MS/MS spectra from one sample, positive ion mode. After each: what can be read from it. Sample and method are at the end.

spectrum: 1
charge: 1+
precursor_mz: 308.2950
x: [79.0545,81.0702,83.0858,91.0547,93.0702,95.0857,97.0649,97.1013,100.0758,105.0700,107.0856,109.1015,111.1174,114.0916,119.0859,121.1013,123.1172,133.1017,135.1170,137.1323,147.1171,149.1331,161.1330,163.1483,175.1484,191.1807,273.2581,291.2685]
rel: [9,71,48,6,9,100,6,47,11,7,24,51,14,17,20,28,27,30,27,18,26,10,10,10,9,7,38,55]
ion: ["C6H7+","C6H9+","C6H11+","C7H7+","C7H9+","C7H11+","C6H9O+","C7H13+","C5H10NO+","C8H9+","C8H11+","C8H13+ (C12H25NO lost)","C8H15+ (C12H23NO lost)","C6H12NO+ (C14H26 lost)","C9H11+ (C11H27NO lost)","C9H13+ (C11H25NO lost)","C9H15+ (C11H23NO lost)","C10H13+ (C10H25NO lost)","C10H15+ (C10H23NO lost)","C10H17+ (C10H21NO lost)","C11H15+ (C9H23NO lost)","C11H17+ (C9H21NO lost)","C12H17+ (C8H21NO lost)","C12H19+ (C8H19NO lost)",null,"C14H23+ (C6H15NO lost)","C20H33+ (H2O + NH3 lost)","C20H35O+ (NH3 lost)"]
-> The ion is C20H38NO+. Estimated probability 1.00. Elutes at 684 s.

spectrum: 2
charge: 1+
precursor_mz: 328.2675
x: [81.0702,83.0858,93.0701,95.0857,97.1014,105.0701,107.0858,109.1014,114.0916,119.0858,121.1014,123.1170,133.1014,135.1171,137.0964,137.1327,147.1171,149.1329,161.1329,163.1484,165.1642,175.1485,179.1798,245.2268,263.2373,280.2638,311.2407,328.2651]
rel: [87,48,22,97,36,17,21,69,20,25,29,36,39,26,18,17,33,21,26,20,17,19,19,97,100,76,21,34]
ion: ["C6H9+","C6H11+","C7H9+","C7H11+","C7H13+","C8H9+","C8H11+","C8H13+","C6H12NO+","C9H11+","C9H13+","C9H15+","C10H13+ (C9H25NOS lost)","C10H15+ (C9H23NOS lost)","C9H13O+ (C10H25NS lost)","C10H17+ (C9H21NOS lost)","C11H15+ (C8H23NOS lost)","C11H17+ (C8H21NOS lost)","C12H17+ (C7H21NOS lost)","C12H19+ (C7H19NOS lost)","C12H21+ (C7H17NOS lost)","C13H19+ (C6H19NOS lost)","C13H23+ (C6H15NOS lost)","C18H29+ (CH9NOS lost)","C18H31O+ (CH7NS lost)","C18H34NO+ (CH4S lost)","C19H35OS+ (NH3 lost)","precursor"]
-> Best ion formula, uncertain: C19H38NOS+. This ion alone may not settle the call. Estimated probability 0.63. Elutes at 662 s.

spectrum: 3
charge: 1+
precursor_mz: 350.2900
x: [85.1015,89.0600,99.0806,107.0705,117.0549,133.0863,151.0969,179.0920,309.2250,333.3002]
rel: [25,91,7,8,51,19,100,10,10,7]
ion: ["C6H13+",null,"C6H11O+","C4H11O3+","C5H9O3+",null,"C6H15O4+ (C12H25NO lost)","C7H15O5+ (C11H25N lost)",null,null]
-> Ion C18H40NO5+, likely [M+NH4]+ of C18H36O5; structure open. Likely class: Carboxylic acids and derivatives. Estimated probability 0.96. Elutes at 661 s.
Chance of each structure for C18H36O5 [M+NH4]+: 0.08 CCCCCCCCCCCOCCOCCOCC(=O)OC (in silico); 0.04 CCCCCCCCCCCOCCOCCOCCOC=O (in silico); 0.88 none of these

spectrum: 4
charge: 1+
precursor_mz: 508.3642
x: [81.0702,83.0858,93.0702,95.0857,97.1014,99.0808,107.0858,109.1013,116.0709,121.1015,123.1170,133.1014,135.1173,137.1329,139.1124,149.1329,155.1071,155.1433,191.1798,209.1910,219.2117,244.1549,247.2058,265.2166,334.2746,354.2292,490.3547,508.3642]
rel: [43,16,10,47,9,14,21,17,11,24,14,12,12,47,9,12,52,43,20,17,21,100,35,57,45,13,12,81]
ion: ["C6H9+","C6H11+","C7H9+","C7H11+","C7H13+","C6H11O+","C8H11+","C8H13+","C5H10NO2+","C9H13+","C9H15+","C10H13+","C10H15+","C10H17+","C9H15O+","C11H17+","C9H15O2+","C10H19O+","C14H23+","C14H25O+","C16H27+","C12H22NO4+","C17H27O+","C17H29O2+","C21H36NO2+ (C8H14O4 lost)","C19H32NO5+ (C10H18O lost)","C29H48NO5+ (H2O lost)","precursor"]
-> The ion is C29H50NO6+. Estimated probability 0.90. Elutes at 680 s.

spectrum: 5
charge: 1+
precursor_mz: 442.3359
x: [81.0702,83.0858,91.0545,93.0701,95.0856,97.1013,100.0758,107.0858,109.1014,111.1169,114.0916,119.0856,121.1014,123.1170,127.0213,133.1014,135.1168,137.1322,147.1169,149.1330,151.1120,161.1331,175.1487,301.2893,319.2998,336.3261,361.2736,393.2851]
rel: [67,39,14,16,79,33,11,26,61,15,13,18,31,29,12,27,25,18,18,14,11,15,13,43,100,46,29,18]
ion: ["C6H9+","C6H11+","C7H7+","C7H9+","C7H11+","C7H13+","C5H10NO+","C8H11+","C8H13+","C8H15+","C6H12NO+","C9H11+","C9H13+","C9H15+","C6H7OS+","C10H13+","C10H15+","C10H17+","C11H15+","C11H17+","C10H15O+","C12H17+","C13H19+","C22H37+ (C3H11NO3S lost)","C22H39O+ (C3H9NO2S lost)","C22H42NO+ (C3H6O2S lost)",null,null]
-> Formula C25H47NO3S ([M+H]+), rings plus double bonds: 3. No structure assigned. Elutes at 683 s.

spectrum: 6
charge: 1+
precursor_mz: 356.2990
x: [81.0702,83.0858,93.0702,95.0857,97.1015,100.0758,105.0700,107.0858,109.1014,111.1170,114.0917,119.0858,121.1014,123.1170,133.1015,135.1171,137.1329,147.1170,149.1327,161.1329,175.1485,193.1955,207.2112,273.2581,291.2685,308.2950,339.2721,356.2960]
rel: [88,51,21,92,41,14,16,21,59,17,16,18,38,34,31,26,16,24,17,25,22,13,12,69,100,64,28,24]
ion: ["C6H9+","C6H11+","C7H9+","C7H11+","C7H13+","C5H10NO+","C8H9+","C8H11+","C8H13+","C8H15+","C6H12NO+","C9H11+","C9H13+","C9H15+","C10H13+","C10H15+","C10H17+","C11H15+","C11H17+","C12H17+ (C9H25NOS lost)","C13H19+ (C8H23NOS lost)","C14H25+ (C7H17NOS lost)","C15H27+ (C6H15NOS lost)","C20H33+ (CH9NOS lost)","C20H35O+ (CH7NS lost)","C20H38NO+ (CH4S lost)","C21H39OS+ (NH3 lost)","precursor"]
-> Level 4: C21H41NOS | [M+H]+. Elutes at 683 s.

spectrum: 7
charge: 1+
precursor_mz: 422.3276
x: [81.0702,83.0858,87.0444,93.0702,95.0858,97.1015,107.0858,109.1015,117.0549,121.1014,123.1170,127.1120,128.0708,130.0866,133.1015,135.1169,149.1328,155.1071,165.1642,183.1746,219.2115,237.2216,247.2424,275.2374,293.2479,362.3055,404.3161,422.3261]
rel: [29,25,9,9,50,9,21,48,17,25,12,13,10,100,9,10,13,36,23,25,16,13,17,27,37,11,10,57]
ion: ["C6H9+","C6H11+","C4H7O2+","C7H9+","C7H11+","C7H13+","C8H11+","C8H13+","C5H9O3+","C9H13+","C9H15+","C8H15O+","C6H10NO2+","C6H12NO2+","C10H13+","C10H15+","C11H17+","C9H15O2+","C12H21+","C12H23O+","C16H27+","C16H29O+ (C9H15NO3 lost)","C18H31+ (C7H13NO4 lost)","C19H31O+ (C6H13NO3 lost)","C19H33O2+ (C6H11NO2 lost)","C23H40NO2+ (C2H4O2 lost)","C25H42NO3+ (H2O lost)","precursor"]
-> The ion is C25H44NO4+. Estimated probability 0.96. Elutes at 673 s.

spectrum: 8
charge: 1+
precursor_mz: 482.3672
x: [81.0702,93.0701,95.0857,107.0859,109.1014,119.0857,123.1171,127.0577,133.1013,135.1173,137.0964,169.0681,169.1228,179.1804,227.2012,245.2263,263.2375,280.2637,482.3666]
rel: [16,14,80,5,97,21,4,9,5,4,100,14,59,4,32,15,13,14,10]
ion: ["C6H9+","C7H9+","C7H11+","C8H11+","C8H13+","C9H11+","C9H15+","C7H11S+","C10H13+","C10H15+","C9H13O+","C9H13OS+","C10H17O2+","C13H23+","C14H27O2+","C18H29+","C18H31O+","C18H34NO+","precursor"]
-> Formula C28H51NO3S ([M+H]+), rings plus double bonds: 4. No structure assigned. Elutes at 690 s.

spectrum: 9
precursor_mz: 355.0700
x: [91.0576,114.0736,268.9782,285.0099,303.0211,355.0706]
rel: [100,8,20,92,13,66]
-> No confident match or formula. Elutes at 718 s.

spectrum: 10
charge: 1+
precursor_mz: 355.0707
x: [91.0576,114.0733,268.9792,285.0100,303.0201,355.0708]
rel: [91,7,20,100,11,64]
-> Unknown. Elutes at 671 s.

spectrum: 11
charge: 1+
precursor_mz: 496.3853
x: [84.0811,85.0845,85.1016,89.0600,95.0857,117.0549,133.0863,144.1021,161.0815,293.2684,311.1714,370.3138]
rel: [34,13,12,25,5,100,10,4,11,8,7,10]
ion: [null,null,"C6H13+","C4H9O2+","C7H11+","C5H9O3+","C6H13O3+",null,"C7H13O4+",null,"C13H27O8+ (C12H27N lost)",null]
-> The ion is C25H54NO8+. Likely class: Carboxylic acids and derivatives. Estimated probability 1.00. Elutes at 668 s.

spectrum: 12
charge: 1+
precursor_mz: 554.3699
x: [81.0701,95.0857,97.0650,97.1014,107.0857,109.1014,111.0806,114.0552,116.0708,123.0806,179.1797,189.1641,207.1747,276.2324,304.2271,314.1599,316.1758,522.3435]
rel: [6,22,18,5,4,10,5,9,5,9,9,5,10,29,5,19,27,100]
ion: ["C6H9+","C7H11+","C6H9O+","C7H13+","C8H11+","C8H13+","C7H11O+","C5H8NO2+","C5H10NO2+","C8H11O+","C13H23+","C14H21+","C14H23O+","C18H30NO+","C19H30NO2+","C15H24NO6+","C15H26NO6+","C29H48NO7+ (CH4O lost)"]
-> Ion C30H52NO8+, likely [M+H]+ of C30H51NO8; structure open. Likely class: Peptidomimetics. Estimated probability 0.90. Elutes at 685 s.

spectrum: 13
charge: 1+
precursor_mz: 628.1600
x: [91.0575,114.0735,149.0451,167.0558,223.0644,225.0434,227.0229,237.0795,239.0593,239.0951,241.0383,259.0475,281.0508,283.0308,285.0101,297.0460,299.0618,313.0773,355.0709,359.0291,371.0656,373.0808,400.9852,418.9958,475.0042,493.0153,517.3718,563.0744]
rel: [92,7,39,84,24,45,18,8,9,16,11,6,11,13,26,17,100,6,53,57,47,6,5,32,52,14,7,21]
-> No annotation. Elutes at 709 s.

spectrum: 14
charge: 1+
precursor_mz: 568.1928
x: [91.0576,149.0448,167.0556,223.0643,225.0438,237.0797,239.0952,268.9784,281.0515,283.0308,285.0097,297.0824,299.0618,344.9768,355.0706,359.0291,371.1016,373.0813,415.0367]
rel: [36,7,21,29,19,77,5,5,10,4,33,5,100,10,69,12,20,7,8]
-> Unassigned. Elutes at 707 s.

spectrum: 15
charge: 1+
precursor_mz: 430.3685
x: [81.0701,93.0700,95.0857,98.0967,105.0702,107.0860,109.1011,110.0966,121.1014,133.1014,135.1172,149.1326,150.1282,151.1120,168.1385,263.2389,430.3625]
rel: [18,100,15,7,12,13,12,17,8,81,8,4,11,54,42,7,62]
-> No confident match or formula. Elutes at 686 s.

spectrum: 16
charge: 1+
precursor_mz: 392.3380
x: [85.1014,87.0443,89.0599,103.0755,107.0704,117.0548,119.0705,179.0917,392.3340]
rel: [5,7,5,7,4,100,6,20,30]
ion: ["C6H13+","C4H7O2+",null,"C5H11O2+","C4H11O3+","C5H9O3+","C5H11O3+","C7H15O5+","precursor"]
-> Ion C21H46NO5+, likely [M+NH4]+ of C21H42O5; structure open. Estimated probability 0.87. Elutes at 695 s.
Chance of each structure for C21H42O5 [M+NH4]+: 0.17 CCCCCCCCCCCCCCOCCOCCOCC(=O)OC (in silico); 0.83 none of these

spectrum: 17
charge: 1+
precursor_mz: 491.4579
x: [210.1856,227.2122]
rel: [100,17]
ion: ["C13H24NO+","C13H27N2O+"]
-> The ion is C31H59N2O2+. Estimated probability 0.95. Elutes at 722 s.

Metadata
Source given for the study: environmental samples
MS platform: Q Exactive
Material: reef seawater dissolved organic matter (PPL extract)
Extract: solid-phase extraction (PPL)
Setting: coral reef, Moorea
Title: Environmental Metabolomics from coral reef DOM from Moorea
